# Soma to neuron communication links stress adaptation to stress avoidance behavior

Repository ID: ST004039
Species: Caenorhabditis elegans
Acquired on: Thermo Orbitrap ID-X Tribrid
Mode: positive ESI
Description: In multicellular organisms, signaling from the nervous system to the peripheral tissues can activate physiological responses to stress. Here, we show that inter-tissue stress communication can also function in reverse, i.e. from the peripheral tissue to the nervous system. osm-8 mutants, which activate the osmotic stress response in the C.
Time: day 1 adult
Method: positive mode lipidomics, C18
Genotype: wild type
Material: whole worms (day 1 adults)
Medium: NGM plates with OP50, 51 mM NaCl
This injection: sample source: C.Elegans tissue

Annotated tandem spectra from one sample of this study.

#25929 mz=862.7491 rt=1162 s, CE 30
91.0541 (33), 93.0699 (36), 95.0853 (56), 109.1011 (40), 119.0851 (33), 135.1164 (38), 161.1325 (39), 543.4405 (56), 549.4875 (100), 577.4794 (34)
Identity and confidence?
Ion formula C53H100NO7+; adduct and structure open. Likely class: Glycerolipids.

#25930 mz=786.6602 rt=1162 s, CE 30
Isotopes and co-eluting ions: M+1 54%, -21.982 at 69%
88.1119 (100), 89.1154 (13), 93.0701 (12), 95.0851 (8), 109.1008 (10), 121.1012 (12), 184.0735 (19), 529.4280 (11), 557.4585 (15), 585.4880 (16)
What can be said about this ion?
Fragment formulas: 585.4880 C38H65O4+, 121.1012 C9H13+, 109.1008 C8H13+, 95.0851 C7H11+, 93.0701 C7H9+. Ion formula C49H88NO6+; adduct and structure open. Likely class: Glycerolipids.

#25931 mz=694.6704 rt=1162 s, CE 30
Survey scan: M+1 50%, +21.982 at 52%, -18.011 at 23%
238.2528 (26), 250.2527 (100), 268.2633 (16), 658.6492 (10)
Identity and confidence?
Fragments: 268.2633 C17H34NO+, 250.2527 C17H32N+, 238.2528 C16H32N+. Ion formula C44H88NO4+; adduct and structure open. Likely class: Sphingolipids.

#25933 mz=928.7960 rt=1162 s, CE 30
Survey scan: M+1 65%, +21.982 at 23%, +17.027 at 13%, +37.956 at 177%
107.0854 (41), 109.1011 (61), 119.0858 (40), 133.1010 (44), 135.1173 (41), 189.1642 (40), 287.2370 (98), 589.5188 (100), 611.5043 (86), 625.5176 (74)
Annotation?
Fragment formulas: 625.5176 C41H69O4+, 589.5188 C38H69O4+, 287.2370 C20H31O+, 109.1011 C8H13+. Ion formula C58H106NO7+; adduct and structure open. Likely class: Glycerolipids.

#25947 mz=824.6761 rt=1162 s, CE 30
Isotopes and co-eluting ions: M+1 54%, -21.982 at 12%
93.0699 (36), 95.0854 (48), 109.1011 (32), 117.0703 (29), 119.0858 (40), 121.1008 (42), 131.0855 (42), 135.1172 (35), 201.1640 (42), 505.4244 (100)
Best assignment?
Fragments: 505.4244 C32H57O4+, 201.1640 C15H21+, 131.0855 C10H11+, 121.1008 C9H13+, 119.0858 C9H11+, 95.0854 C7H11+. Ion formula probably C52H90NO6+.

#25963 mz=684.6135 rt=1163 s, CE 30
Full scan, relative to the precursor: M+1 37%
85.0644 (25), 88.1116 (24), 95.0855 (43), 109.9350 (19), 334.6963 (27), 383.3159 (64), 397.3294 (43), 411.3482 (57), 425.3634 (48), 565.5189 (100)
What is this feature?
Main product ions: 565.5189 C36H69O4+, 397.3294 C24H45O4+, 383.3159 C23H43O4+, 95.0855 C7H11+, 85.0644 C5H9O+. Ion formula C41H82NO6+; adduct and structure open.

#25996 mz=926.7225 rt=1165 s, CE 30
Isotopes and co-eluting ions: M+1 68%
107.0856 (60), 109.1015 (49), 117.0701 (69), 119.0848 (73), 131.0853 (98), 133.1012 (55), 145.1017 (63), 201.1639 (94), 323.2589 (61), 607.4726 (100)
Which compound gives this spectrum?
Assigned ions: 607.4726 C40H63O4+, 201.1639 C15H21+, 131.0853 C10H11+. C60H96NO6+; most likely C60H92O6 as [M+NH4]+. No structure assigned. Likely class: Glycerolipids.

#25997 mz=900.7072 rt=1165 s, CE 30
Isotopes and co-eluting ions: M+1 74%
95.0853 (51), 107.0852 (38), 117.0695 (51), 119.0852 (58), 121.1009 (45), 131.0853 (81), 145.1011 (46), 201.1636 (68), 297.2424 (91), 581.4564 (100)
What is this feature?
triacylglycerol; TG 55:11; C58H90O6; [M+NH4]+.

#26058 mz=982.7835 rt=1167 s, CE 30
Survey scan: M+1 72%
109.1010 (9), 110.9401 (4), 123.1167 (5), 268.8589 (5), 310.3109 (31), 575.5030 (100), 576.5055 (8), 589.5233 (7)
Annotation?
Peaks explained: 575.5030 C37H67O4+, 123.1167 C9H15+, 109.1010 C8H13+. Ion formula C57H109NO9P+; adduct and structure open. Likely class: Glycerophospholipids.

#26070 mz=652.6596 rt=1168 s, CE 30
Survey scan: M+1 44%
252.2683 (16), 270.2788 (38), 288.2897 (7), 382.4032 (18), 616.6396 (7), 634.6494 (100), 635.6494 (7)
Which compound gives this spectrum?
Peaks explained: 634.6494 C42H84NO2+, 382.4032 C25H52NO+, 270.2788 C17H36NO+. C42H86NO3+; most likely C42H85NO3 as [M+H]+. No structure assigned. Likely class: Sphingolipids.

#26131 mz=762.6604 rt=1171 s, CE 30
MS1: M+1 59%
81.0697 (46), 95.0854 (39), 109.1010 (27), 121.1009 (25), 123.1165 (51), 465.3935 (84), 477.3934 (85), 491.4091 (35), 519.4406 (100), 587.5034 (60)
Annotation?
Main product ions: 519.4406 C33H59O4+, 477.3934 C30H53O4+, 465.3935 C29H53O4+. Lipid: TG 44:3 (C47H84O6, [M+NH4]+). Only the total of carbons and double bonds is known.

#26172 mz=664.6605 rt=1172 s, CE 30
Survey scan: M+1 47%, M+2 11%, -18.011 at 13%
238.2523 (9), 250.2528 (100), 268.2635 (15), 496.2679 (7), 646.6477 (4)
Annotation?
Peaks explained: 646.6477 C43H84NO2+, 268.2635 C17H34NO+, 250.2528 C17H32N+, 238.2523 C16H32N+. Ion formula C43H86NO3+; adduct and structure open. Likely class: Sphingolipids.
